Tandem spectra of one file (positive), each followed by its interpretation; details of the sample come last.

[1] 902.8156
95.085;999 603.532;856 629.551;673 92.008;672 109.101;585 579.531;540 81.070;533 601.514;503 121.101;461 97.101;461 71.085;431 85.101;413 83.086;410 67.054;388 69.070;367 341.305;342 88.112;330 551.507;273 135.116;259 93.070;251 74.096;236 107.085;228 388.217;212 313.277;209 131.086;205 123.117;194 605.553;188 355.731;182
The ion is C57H108NO6+. Observed at 1595 s. Collision energy 30.
Annotated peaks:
67.054: C5H7+
69.070: C5H9+
71.085: C5H11+
81.070: C6H9+
83.086: C6H11+
85.101: C6H13+
93.070: C7H9+
95.085: C7H11+
97.101: C7H13+
107.085: C8H11+
109.101: C8H13+
121.101: C9H13+
123.117: C9H15+
131.086: C10H11+
135.116: C10H15+
341.305: C21H41O3+
579.531: C37H71O4+
603.532: C39H71O4+
629.551: C41H73O4+

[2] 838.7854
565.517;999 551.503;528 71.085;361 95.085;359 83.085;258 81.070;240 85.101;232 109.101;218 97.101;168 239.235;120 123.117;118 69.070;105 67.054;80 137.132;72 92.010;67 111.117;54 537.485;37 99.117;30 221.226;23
triacylglycerol; TG 49:0; C52H100O6; [M+NH4]+. Sum composition; the individual chains are not resolved. Observed at 1597 s. Collision energy 30.
Annotated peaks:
67.054: C5H7+
69.070: C5H9+
71.085: C5H11+
81.070: C6H9+
83.085: C6H11+
85.101: C6H13+
95.085: C7H11+
97.101: C7H13+
109.101: C8H13+
111.117: C8H15+
123.117: C9H15+
137.132: C10H17+
551.503: C35H67O4+
565.517: C36H69O4+

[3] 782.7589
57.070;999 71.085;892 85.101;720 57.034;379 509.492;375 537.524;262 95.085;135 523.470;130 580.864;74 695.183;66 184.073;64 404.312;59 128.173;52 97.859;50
Ion C49H100NO5+, likely [M+NH4]+ of C49H96O5; structure open. Observed at 1606 s. Collision energy 30.
Annotated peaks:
57.034: C3H5O+
57.070: C4H9+
71.085: C5H11+
85.101: C6H13+
95.085: C7H11+
509.492: C33H65O3+
537.524: C35H69O3+

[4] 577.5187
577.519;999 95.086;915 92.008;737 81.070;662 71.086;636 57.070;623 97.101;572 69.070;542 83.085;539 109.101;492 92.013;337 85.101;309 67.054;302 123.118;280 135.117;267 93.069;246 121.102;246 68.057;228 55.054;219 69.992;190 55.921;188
Best ion formula, uncertain: C37H69O4+. Observed at 1606 s. Collision energy 30.
Annotated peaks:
55.054: C4H7+
57.070: C4H9+
67.054: C5H7+
69.070: C5H9+
71.086: C5H11+
81.070: C6H9+
83.085: C6H11+
85.101: C6H13+
93.069: C7H9+
95.086: C7H11+
97.101: C7H13+
109.101: C8H13+
121.102: C9H13+
135.117: C10H15+
577.519: C37H69O4+ precursor

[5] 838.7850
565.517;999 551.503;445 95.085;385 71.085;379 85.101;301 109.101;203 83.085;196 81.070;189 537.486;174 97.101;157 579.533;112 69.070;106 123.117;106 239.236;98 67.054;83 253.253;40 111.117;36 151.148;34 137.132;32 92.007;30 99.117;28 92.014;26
Level 3: TG 49:0 | C52H100O6 | [M+NH4]+. Observed at 1604 s. Collision energy 30.
Annotated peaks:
67.054: C5H7+
69.070: C5H9+
71.085: C5H11+
81.070: C6H9+
83.085: C6H11+
85.101: C6H13+
95.085: C7H11+
97.101: C7H13+
109.101: C8H13+
123.117: C9H15+
239.236: C16H31O+
537.486: C34H65O4+
551.503: C35H67O4+
565.517: C36H69O4+
579.533: C37H71O4+

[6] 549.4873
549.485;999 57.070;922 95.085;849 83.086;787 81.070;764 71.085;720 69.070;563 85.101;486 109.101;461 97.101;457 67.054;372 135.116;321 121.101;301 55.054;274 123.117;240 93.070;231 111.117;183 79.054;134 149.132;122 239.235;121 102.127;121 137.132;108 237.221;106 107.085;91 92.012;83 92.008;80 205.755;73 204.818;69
Ion C35H65O4+, likely [M+H-H2O]+ of C35H66O5; structure open. Observed at 1603 s. Collision energy 30.
Annotated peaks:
55.054: C4H7+
57.070: C4H9+
67.054: C5H7+
69.070: C5H9+
71.085: C5H11+
79.054: C6H7+
81.070: C6H9+
83.086: C6H11+
85.101: C6H13+
93.070: C7H9+
95.085: C7H11+
97.101: C7H13+
107.085: C8H11+
109.101: C8H13+
111.117: C8H15+
121.101: C9H13+
123.117: C9H15+
135.116: C10H15+
137.132: C10H17+
149.132: C11H17+
237.221: C16H29O+
549.485: C35H65O4+ precursor

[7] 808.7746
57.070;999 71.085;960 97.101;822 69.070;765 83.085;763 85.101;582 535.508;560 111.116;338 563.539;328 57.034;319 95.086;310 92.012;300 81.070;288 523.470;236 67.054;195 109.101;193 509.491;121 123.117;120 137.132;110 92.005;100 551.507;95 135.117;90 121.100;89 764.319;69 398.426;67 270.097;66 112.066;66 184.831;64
Ion C51H102NO5+, likely [M+NH4]+ of C51H98O5; structure open. Observed at 1599 s. Collision energy 30.
Annotated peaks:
57.034: C3H5O+
57.070: C4H9+
67.054: C5H7+
69.070: C5H9+
71.085: C5H11+
81.070: C6H9+
83.085: C6H11+
85.101: C6H13+
95.086: C7H11+
97.101: C7H13+
109.101: C8H13+
111.116: C8H15+
121.100: C9H13+
123.117: C9H15+
135.117: C10H15+
137.132: C10H17+
509.491: C33H65O3+
523.470: C33H63O4+
535.508: C35H67O3+
563.539: C37H71O3+

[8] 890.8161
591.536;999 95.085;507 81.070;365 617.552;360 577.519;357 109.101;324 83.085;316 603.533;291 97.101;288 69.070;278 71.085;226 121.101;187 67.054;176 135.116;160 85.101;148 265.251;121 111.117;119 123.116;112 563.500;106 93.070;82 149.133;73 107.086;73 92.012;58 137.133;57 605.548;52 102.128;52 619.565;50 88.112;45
Lipid: TG 53:2 (C56H104O6, [M+NH4]+). Observed at 1589 s. Collision energy 30.
Annotated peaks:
67.054: C5H7+
69.070: C5H9+
71.085: C5H11+
81.070: C6H9+
83.085: C6H11+
85.101: C6H13+
88.112: C5H14N+
93.070: C7H9+
95.085: C7H11+
97.101: C7H13+
102.128: C6H16N+
107.086: C8H11+
109.101: C8H13+
111.117: C8H15+
121.101: C9H13+
123.116: C9H15+
135.116: C10H15+
265.251: C18H33O+
563.500: C36H67O4+
577.519: C37H69O4+
591.536: C38H71O4+
603.533: C39H71O4+
605.548: C39H73O4+
617.552: C40H73O4+
619.565: C40H75O4+

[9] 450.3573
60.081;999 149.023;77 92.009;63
The ion is C27H48NO4+. Observed at 1611 s. Collision energy 30.
Annotated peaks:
60.081: C3H10N+
149.023: C8H5O3+

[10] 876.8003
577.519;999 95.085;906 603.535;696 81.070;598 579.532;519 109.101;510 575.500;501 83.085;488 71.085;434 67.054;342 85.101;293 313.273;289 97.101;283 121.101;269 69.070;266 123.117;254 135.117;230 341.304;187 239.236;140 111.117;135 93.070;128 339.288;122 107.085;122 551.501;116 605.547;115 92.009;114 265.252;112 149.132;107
Lipid: TG 52:2 (C55H102O6, [M+NH4]+). Observed at 1589 s. Collision energy 30.
Annotated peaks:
67.054: C5H7+
69.070: C5H9+
71.085: C5H11+
81.070: C6H9+
83.085: C6H11+
85.101: C6H13+
93.070: C7H9+
95.085: C7H11+
97.101: C7H13+
107.085: C8H11+
109.101: C8H13+
111.117: C8H15+
121.101: C9H13+
123.117: C9H15+
135.117: C10H15+
149.132: C11H17+
239.236: C16H31O+
265.252: C18H33O+
313.273: C19H37O3+
339.288: C21H39O3+
341.304: C21H41O3+
551.501: C35H67O4+
575.500: C37H67O4+
577.519: C37H69O4+
579.532: C37H71O4+
603.535: C39H71O4+
605.547: C39H73O4+

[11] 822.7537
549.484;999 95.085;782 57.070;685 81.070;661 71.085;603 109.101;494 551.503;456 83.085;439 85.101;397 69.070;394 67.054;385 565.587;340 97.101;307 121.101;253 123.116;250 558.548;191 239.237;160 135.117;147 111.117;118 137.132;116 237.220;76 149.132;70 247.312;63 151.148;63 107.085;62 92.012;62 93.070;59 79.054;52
Level 3: TG 48:1 | C51H96O6 | [M+NH4]+. Observed at 1609 s. Collision energy 30.
Annotated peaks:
57.070: C4H9+
67.054: C5H7+
69.070: C5H9+
71.085: C5H11+
79.054: C6H7+
81.070: C6H9+
83.085: C6H11+
85.101: C6H13+
93.070: C7H9+
95.085: C7H11+
97.101: C7H13+
107.085: C8H11+
109.101: C8H13+
111.117: C8H15+
121.101: C9H13+
123.116: C9H15+
135.117: C10H15+
137.132: C10H17+
149.132: C11H17+
151.148: C11H19+
239.237: C16H31O+
551.503: C35H67O4+

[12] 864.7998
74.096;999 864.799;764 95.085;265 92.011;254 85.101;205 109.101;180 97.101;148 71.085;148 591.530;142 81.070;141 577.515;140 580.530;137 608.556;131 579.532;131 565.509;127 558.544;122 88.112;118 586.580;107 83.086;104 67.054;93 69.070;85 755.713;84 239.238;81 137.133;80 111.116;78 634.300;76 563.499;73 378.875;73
The ion is C54H106NO6+. Observed at 1610 s. Collision energy 30.
Annotated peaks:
67.054: C5H7+
69.070: C5H9+
71.085: C5H11+
81.070: C6H9+
83.086: C6H11+
85.101: C6H13+
95.085: C7H11+
97.101: C7H13+
109.101: C8H13+
111.116: C8H15+
137.133: C10H17+
558.544: C34H72NO4+
579.532: C37H71O4+
580.530: C36H70NO4+
755.713: C47H95O6+
864.799: C54H106NO6+ precursor

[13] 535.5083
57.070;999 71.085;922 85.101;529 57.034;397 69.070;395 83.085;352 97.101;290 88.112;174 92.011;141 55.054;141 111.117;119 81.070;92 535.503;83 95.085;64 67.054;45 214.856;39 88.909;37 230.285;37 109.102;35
The ion is best explained as C35H67O3+. Possibly an in-source product of scan 7. Observed at 1595 s. Collision energy 30.
Annotated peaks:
55.054: C4H7+
57.034: C3H5O+
57.070: C4H9+
67.054: C5H7+
69.070: C5H9+
71.085: C5H11+
81.070: C6H9+
83.085: C6H11+
85.101: C6H13+
95.085: C7H11+
97.101: C7H13+
111.117: C8H15+
535.503: C35H67O3+ precursor

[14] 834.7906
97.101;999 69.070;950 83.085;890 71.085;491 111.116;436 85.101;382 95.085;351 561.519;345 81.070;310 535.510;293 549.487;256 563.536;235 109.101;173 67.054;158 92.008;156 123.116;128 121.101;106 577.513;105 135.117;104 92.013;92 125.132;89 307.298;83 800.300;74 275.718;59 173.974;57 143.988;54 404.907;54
Best ion formula, uncertain: C53H104NO5+. Observed at 1593 s. Collision energy 30.
Annotated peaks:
67.054: C5H7+
69.070: C5H9+
71.085: C5H11+
81.070: C6H9+
83.085: C6H11+
85.101: C6H13+
95.085: C7H11+
97.101: C7H13+
109.101: C8H13+
111.116: C8H15+
121.101: C9H13+
123.116: C9H15+
125.132: C9H17+
135.117: C10H15+
307.298: C21H39O+
549.487: C35H65O4+

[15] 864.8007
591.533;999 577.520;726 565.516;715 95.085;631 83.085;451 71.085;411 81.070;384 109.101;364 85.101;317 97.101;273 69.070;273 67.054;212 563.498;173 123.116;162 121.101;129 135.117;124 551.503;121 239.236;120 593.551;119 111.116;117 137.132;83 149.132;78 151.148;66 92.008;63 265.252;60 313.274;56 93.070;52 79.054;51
[M+NH4]+ of TG 51:1, C54H102O6 (rule-based lipid annotation). Observed at 1592 s. Collision energy 30.
Annotated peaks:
67.054: C5H7+
69.070: C5H9+
71.085: C5H11+
79.054: C6H7+
81.070: C6H9+
83.085: C6H11+
85.101: C6H13+
93.070: C7H9+
95.085: C7H11+
97.101: C7H13+
109.101: C8H13+
111.116: C8H15+
121.101: C9H13+
123.116: C9H15+
135.117: C10H15+
137.132: C10H17+
149.132: C11H17+
151.148: C11H19+
239.236: C16H31O+
265.252: C18H33O+
313.274: C19H37O3+
551.503: C35H67O4+
565.516: C36H69O4+
577.520: C37H69O4+
591.533: C38H71O4+
593.551: C38H73O4+

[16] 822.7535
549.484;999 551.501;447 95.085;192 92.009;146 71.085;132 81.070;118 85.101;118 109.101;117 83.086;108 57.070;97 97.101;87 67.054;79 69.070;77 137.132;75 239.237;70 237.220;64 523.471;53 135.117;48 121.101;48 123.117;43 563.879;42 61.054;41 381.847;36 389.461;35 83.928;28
[M+NH4]+ of TG 48:1, C51H96O6 (rule-based lipid annotation). Sum composition; the individual chains are not resolved. Observed at 1602 s. Collision energy 30.
Annotated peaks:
57.070: C4H9+
67.054: C5H7+
69.070: C5H9+
71.085: C5H11+
81.070: C6H9+
83.086: C6H11+
85.101: C6H13+
95.085: C7H11+
97.101: C7H13+
109.101: C8H13+
121.101: C9H13+
123.117: C9H15+
135.117: C10H15+
137.132: C10H17+
239.237: C16H31O+
523.471: C33H63O4+
549.484: C35H65O4+
551.501: C35H67O4+

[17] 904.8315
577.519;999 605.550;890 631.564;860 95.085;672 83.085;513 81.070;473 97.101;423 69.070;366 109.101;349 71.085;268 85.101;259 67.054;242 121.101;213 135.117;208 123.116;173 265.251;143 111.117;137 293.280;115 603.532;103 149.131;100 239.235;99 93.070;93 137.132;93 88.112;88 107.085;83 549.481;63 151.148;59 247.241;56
Level 3: TG 54:2 | C57H106O6 | [M+NH4]+. Sum composition; the individual chains are not resolved. Observed at 1609 s. Collision energy 30.
Annotated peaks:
67.054: C5H7+
69.070: C5H9+
71.085: C5H11+
81.070: C6H9+
83.085: C6H11+
85.101: C6H13+
88.112: C5H14N+
93.070: C7H9+
95.085: C7H11+
97.101: C7H13+
107.085: C8H11+
109.101: C8H13+
111.117: C8H15+
121.101: C9H13+
123.116: C9H15+
135.117: C10H15+
137.132: C10H17+
149.131: C11H17+
151.148: C11H19+
239.235: C16H31O+
247.241: C18H31+
265.251: C18H33O+
577.519: C37H69O4+
603.532: C39H71O4+
605.550: C39H73O4+
631.564: C41H75O4+

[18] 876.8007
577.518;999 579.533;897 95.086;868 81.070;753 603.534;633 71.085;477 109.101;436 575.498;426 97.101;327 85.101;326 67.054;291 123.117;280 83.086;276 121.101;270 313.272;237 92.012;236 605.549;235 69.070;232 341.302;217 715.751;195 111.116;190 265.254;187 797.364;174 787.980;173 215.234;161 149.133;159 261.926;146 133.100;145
The ion is C55H106NO6+. Observed at 1596 s. Collision energy 30.
Annotated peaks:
67.054: C5H7+
69.070: C5H9+
71.085: C5H11+
81.070: C6H9+
83.086: C6H11+
85.101: C6H13+
95.086: C7H11+
97.101: C7H13+
109.101: C8H13+
111.116: C8H15+
121.101: C9H13+
123.117: C9H15+
133.100: C10H13+
313.272: C19H37O3+
577.518: C37H69O4+
579.533: C37H71O4+
603.534: C39H71O4+
605.549: C39H73O4+

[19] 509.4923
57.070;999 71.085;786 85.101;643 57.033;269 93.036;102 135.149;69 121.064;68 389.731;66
Best ion formula, uncertain: C33H65O3+. Observed at 1594 s. Collision energy 30.
Annotated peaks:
57.033: C3H5O+
57.070: C4H9+
71.085: C5H11+
85.101: C6H13+
121.064: C8H9O+

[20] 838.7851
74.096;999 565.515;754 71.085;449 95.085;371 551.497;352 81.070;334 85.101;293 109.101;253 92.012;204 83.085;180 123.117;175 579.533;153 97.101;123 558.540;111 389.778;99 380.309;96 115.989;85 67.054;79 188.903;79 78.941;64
The ion is C52H104NO6+. Observed at 1611 s. Collision energy 30.
Annotated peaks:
67.054: C5H7+
71.085: C5H11+
81.070: C6H9+
83.085: C6H11+
85.101: C6H13+
95.085: C7H11+
97.101: C7H13+
109.101: C8H13+
123.117: C9H15+
579.533: C37H71O4+

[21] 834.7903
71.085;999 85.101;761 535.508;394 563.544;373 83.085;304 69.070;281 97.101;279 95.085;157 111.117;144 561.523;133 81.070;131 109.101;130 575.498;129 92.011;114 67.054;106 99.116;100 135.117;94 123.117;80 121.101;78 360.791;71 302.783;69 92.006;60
Ion C53H104NO5+, likely [M+NH4]+ of C53H100O5; structure open. Observed at 1607 s. Collision energy 30.
Annotated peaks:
67.054: C5H7+
69.070: C5H9+
71.085: C5H11+
81.070: C6H9+
83.085: C6H11+
85.101: C6H13+
95.085: C7H11+
97.101: C7H13+
99.116: C7H15+
109.101: C8H13+
111.117: C8H15+
121.101: C9H13+
123.117: C9H15+
135.117: C10H15+
535.508: C35H67O3+
561.523: C37H69O3+

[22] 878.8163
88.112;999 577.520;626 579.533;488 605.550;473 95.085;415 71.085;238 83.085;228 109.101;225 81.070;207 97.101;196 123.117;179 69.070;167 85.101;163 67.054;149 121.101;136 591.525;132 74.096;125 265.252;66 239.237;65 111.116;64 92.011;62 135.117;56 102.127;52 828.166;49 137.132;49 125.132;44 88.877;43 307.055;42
The ion is C55H108NO6+. Observed at 1610 s. Collision energy 30.
Annotated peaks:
67.054: C5H7+
69.070: C5H9+
71.085: C5H11+
81.070: C6H9+
83.085: C6H11+
85.101: C6H13+
95.085: C7H11+
97.101: C7H13+
109.101: C8H13+
111.116: C8H15+
121.101: C9H13+
123.117: C9H15+
125.132: C9H17+
135.117: C10H15+
137.132: C10H17+
239.237: C16H31O+
265.252: C18H33O+
577.520: C37H69O4+
579.533: C37H71O4+
605.550: C39H73O4+

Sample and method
Sample origin: Mus musculus
Acquired on: Thermo Q Exactive Orbitrap
This injection: dose: 100 uM; time: 96 h; treatment: iso-FA 16:0[D7] tracer; genotype: Bckdha knockout; cobalamin: 500 nM; material: differentiated adipocytes (cultured cells); strain: 3T3-L1
Title: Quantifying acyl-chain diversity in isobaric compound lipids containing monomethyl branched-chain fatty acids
